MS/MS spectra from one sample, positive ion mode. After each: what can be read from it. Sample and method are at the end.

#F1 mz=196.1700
81.0699 <1>[C6H9+] 84.0446 <1>[C4H6NO+] 95.0854 <1>[C7H11+] 196.1699 <100>[precursor]
The ion is C12H22NO+. Elutes at 9.0 min. Collision energy 30.

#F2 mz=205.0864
149.0236 <100>[C8H5O3+ loss of C4H8]
The ion is C12H13O3+. Possibly formed in the source. Elutes at 9.0 min. Collision energy 30.

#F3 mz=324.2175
80.9482 <6> 114.8424 <4> 149.0237 <100>[C8H5O3+] 155.1951 <4>
205.0863 <10> 216.7946 <10> 216.8150 <7>
Likely formula C18H26O4 ([M+NH4]+, ion C18H30NO4+). Class: Benzene and substituted derivatives. Elutes at 9.0 min. Collision energy 30.
Candidates for C18H26O4 [M+NH4]+, with the chance of each: Dipentyl phthalate, CCCCCOC(=O)c1ccccc1C(=O)OCCCCC: 0.16 | 1-O-butyl 2-O-hexyl benzene-1,2-dicarboxylate, CCCCCCOC(=O)c1ccccc1C(=O)OCCCC: 0.06 | 1-O-hexyl 2-O-(2-methylpropyl) benzene-1,2-dicarboxylate, CCCCCCOC(=O)c1ccccc1C(=O)OCC(C)C: 0.03 | other: 0.75

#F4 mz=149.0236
93.0337 <2>[C6H5O+ loss of C2O2] 111.0444 <1> 121.0285 <26>[C7H5O2+ loss of CO] 121.0395 <6>
149.0236 <100>[precursor]
The ion is C8H5O3+. Elutes at 9.0 min. Collision energy 30.

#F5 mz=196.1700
81.0699 <1>[C6H9+] 84.0443 <1>[C4H6NO+] 95.0856 <1>[C7H11+] 196.1699 <100>[precursor]
The ion is C12H22NO+. Elutes at 9.0 min. Collision energy 30.

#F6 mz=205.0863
149.0235 <100>[C8H5O3+ loss of C4H8]
The ion is C12H13O3+. Possibly formed in the source. Elutes at 9.0 min. Collision energy 30.

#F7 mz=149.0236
90.0334 <1> 93.0335 <2>[C6H5O+ loss of C2O2] 111.0448 <1> 121.0286 <24>[C7H5O2+ loss of CO]
121.0395 <6> 149.0236 <100>[precursor]
The ion is C8H5O3+. Elutes at 9.1 min. Collision energy 30.

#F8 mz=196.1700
81.0701 <1>[C6H9+] 84.0448 <1>[C4H6NO+] 95.0859 <1>[C7H11+] 196.1699 <100>[precursor]
The ion is C12H22NO+. Elutes at 9.1 min. Collision energy 30.

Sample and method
Sample origin: Arabidopsis thaliana
MS platform: Thermo Q Exactive HF hybrid Orbitrap
Material: plant tissue
Method: lipidomics, CSH C18, positive mode
Project: Arabidopsis Nit1 knockout metabolomics
Accession: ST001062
